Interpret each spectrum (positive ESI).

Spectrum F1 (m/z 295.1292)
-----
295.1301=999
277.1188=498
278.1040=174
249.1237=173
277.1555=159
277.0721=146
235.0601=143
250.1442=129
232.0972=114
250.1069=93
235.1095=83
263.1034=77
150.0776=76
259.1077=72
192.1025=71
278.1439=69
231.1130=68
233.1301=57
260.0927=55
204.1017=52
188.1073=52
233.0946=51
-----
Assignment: Ion formula C14H19N2O5+; adduct and structure open. Confidence 1.00. Eluted at 2.6 min.

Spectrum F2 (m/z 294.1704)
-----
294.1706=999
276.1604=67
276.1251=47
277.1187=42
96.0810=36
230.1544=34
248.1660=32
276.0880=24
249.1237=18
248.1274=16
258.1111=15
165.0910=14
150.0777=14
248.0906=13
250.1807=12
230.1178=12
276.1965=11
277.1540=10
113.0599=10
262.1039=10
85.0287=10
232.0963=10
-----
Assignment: Assigned ions: 276.1604 C16H22NO3+, 230.1544 C15H20NO+, 165.0910 C10H13O2+, 96.0810 C6H10N+. Ion formula C16H24NO4+; adduct and structure open. Confidence 0.97. Eluted at 2.6 min.

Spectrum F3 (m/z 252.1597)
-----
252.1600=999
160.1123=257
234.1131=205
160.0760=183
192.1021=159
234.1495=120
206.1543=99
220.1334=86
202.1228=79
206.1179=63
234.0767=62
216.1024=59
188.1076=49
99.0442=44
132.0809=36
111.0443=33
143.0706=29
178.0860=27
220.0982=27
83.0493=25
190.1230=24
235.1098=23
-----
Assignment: C14H22NO3+; most likely C14H21NO3 as [M+H]+. No structure assigned. Confidence 0.90. Eluted at 2.6 min.

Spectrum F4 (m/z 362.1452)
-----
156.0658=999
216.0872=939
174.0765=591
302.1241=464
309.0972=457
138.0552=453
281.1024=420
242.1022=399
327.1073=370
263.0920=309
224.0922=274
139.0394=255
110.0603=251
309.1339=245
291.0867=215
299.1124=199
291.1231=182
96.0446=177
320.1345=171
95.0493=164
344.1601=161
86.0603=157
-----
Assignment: Peaks explained: 216.0872 C9H14NO5+, 174.0765 C7H12NO4+, 156.0658 C7H10NO3+. Ion formula C15H24NO9+; adduct and structure open. Confidence 0.97. Eluted at 2.7 min.

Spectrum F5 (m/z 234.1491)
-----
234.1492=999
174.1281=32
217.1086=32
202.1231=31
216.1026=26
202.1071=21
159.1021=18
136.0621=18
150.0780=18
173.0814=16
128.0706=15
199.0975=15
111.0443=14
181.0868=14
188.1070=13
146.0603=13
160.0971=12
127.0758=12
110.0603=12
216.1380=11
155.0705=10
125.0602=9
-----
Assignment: Assigned ions: 202.1231 C13H16NO+, 174.1281 C12H16N+. Ion formula C14H20NO2+; adduct and structure open. Confidence 0.97. Eluted at 2.7 min.

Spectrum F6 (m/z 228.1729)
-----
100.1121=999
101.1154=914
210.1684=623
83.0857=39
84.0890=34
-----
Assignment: No annotation. Eluted at 2.7 min.

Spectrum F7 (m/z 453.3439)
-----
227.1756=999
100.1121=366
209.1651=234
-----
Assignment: Ion formula C24H45N4O4+; adduct and structure open. Confidence 0.91. Eluted at 2.7 min.

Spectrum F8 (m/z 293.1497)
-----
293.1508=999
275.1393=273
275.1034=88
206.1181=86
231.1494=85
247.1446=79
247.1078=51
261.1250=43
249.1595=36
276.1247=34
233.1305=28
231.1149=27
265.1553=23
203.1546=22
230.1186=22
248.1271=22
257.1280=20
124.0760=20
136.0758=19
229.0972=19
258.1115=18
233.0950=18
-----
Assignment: Ion formula C15H21N2O4+; adduct and structure open. Confidence 1.00. Eluted at 2.8 min.

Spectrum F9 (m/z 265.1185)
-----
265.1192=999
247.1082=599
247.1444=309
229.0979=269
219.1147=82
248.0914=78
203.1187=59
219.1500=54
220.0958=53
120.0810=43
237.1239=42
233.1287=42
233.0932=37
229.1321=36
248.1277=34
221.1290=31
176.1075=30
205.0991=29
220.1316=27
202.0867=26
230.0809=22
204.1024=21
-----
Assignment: Main product ions: 248.0914 C13H14NO4+, 247.1082 C13H15N2O3+, 229.0979 C13H13N2O2+, 203.1187 C12H15N2O+. Ion formula C13H17N2O4+; adduct and structure open. Confidence 1.00. Eluted at 2.8 min.

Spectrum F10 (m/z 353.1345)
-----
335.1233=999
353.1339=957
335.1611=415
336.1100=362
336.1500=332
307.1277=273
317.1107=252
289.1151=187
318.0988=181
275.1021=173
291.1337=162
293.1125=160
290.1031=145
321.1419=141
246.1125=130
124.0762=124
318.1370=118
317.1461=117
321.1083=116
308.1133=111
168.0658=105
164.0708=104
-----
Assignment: Peaks explained: 335.1233 C16H19N2O6+, 291.1337 C15H19N2O4+, 290.1031 C15H16NO5+, 275.1021 C14H15N2O4+, 246.1125 C14H16NO3+, 124.0762 C7H10NO+. Ion formula C16H21N2O7+; adduct and structure open. Confidence 0.99. Eluted at 2.8 min.

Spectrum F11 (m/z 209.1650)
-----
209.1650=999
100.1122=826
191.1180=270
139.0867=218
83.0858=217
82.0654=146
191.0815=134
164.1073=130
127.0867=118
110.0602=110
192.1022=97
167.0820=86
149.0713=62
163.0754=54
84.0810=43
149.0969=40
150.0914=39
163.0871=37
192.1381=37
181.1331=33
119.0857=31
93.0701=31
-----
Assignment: Peaks explained: 164.1073 C10H14NO+, 139.0867 C7H11N2O+, 127.0867 C6H11N2O+, 100.1122 C6H14N+, 83.0858 C6H11+, 82.0654 C5H8N+. Ion formula C12H21N2O+; adduct and structure open. Confidence 0.91. Eluted at 2.8 min.

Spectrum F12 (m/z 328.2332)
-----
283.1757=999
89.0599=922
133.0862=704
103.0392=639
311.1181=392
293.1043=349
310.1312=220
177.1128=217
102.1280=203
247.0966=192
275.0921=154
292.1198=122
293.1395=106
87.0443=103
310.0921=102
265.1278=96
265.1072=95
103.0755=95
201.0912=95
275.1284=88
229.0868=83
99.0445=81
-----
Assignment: Assigned ions: 283.1757 C12H27O7+, 133.0862 C6H13O3+, 103.0392 C4H7O3+, 89.0599 C4H9O2+. Ion formula C14H34NO7+; adduct and structure open. Confidence 0.95. Eluted at 2.8 min.

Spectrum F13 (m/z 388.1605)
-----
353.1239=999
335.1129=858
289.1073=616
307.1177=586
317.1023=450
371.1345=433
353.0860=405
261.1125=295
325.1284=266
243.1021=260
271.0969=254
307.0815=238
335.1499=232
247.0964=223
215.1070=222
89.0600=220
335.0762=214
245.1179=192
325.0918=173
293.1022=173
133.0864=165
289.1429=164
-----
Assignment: C17H26NO9+; most likely C17H22O9 as [M+NH4]+. No structure assigned. Confidence 0.96. Eluted at 2.9 min.

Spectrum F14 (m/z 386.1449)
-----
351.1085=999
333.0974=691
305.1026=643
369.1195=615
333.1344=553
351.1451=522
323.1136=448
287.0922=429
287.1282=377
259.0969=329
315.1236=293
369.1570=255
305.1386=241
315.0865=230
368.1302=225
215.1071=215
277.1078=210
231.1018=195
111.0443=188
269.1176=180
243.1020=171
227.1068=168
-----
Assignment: C17H24NO9+; most likely C17H20O9 as [M+NH4]+. No structure assigned. Confidence 0.95. Eluted at 2.9 min.

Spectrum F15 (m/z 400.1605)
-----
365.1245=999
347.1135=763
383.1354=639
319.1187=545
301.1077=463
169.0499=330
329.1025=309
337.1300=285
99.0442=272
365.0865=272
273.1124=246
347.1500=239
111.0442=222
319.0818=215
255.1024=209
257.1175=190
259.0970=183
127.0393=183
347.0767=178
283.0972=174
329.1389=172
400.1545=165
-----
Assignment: Assigned ions: 383.1354 C18H23O9+, 365.1245 C18H21O8+, 347.1135 C18H19O7+, 319.1187 C17H19O6+, 301.1077 C17H17O5+, 169.0499 C8H9O4+. Ion formula C18H26NO9+; adduct and structure open. Confidence 1.00. Eluted at 2.9 min.

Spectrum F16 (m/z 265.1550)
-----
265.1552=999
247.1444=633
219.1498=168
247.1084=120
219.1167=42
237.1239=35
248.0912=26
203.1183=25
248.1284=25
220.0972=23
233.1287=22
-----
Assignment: Ion formula C14H21N2O3+; adduct and structure open. Confidence 1.00. Eluted at 2.9 min.

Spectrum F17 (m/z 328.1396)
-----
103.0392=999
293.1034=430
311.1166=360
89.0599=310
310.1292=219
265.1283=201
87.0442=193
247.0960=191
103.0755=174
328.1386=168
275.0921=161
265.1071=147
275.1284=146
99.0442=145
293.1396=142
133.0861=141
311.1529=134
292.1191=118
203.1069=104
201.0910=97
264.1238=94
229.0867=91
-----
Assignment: Main product ions: 293.1034 C15H17O6+, 103.0392 C4H7O3+. Ion formula C15H22NO7+; adduct and structure open. Confidence 1.00. Eluted at 2.9 min.

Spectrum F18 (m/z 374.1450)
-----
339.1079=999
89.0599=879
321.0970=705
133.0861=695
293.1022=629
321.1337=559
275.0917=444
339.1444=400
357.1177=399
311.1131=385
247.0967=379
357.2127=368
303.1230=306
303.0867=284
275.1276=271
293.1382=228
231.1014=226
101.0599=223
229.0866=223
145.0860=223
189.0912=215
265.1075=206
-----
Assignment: C16H24NO9+; most likely C16H20O9 as [M+NH4]+. No structure assigned. Confidence 0.98. Eluted at 3.0 min.

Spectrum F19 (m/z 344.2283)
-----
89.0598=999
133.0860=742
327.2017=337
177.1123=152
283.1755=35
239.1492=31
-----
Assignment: [M+NH4]+ of C14H30O8: heptaethylene glycol, OCCOCCOCCOCCOCCOCCOCCO. Confidence 0.96. Eluted at 3.0 min.
Chance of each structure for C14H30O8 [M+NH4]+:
heptaethylene glycol, OCCOCCOCCOCCOCCOCCOCCO (96%)
something else (4%)

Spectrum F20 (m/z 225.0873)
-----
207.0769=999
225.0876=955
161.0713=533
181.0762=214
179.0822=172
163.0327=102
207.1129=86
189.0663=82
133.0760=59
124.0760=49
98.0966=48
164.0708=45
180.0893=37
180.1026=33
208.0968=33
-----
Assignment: Assigned ions: 207.0769 C10H11N2O3+, 189.0663 C10H9N2O2+, 179.0822 C9H11N2O2+, 161.0713 C9H9N2O+. C10H13N2O4+; most likely C10H12N2O4 as [M+H]+. No structure assigned. Confidence 0.92. Eluted at 3.0 min.

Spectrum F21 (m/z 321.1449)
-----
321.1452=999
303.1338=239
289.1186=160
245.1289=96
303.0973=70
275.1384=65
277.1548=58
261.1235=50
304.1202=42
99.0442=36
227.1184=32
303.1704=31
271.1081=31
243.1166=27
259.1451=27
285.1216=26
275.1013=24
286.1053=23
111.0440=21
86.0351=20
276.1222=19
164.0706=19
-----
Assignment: Fragment formulas: 303.1338 C16H19N2O4+, 289.1186 C15H17N2O4+, 245.1289 C14H17N2O2+. Ion formula C16H21N2O5+; adduct and structure open. Confidence 0.91. Eluted at 3.0 min.

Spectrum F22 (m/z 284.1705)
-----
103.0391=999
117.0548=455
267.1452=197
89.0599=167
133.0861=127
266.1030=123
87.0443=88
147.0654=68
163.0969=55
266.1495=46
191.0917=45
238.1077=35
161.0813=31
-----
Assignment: C11H26NO7+; most likely C11H22O7 as [M+NH4]+. No structure assigned. Confidence 0.99. Eluted at 3.1 min.

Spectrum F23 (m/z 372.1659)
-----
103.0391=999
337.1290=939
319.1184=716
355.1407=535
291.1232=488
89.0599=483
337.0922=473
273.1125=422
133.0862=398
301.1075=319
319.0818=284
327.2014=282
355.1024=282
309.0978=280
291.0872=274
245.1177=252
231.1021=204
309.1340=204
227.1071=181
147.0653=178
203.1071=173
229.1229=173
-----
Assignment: C17H26NO8+; most likely C17H22O8 as [M+NH4]+. No structure assigned. Confidence 0.99. Eluted at 3.1 min.

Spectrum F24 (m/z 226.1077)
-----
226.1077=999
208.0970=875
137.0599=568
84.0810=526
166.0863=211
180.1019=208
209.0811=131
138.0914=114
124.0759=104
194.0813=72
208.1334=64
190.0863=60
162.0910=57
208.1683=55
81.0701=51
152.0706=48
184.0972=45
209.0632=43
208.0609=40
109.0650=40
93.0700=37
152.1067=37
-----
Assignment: Peaks explained: 208.0970 C11H14NO3+, 137.0599 C8H9O2+. C11H16NO4+; most likely C11H15NO4 as [M+H]+. No structure assigned. Confidence 0.88. Eluted at 3.1 min.

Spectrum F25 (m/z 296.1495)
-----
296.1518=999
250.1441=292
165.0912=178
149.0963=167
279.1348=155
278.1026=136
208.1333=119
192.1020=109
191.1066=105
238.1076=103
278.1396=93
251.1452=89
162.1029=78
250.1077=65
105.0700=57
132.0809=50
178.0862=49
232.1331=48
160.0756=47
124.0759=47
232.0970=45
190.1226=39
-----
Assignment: Unassigned. Eluted at 3.1 min.

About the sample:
Source given for the study: Ocean Environmental Samples
MS platform: Q Exactive
This injection: method: Q Exactive
Data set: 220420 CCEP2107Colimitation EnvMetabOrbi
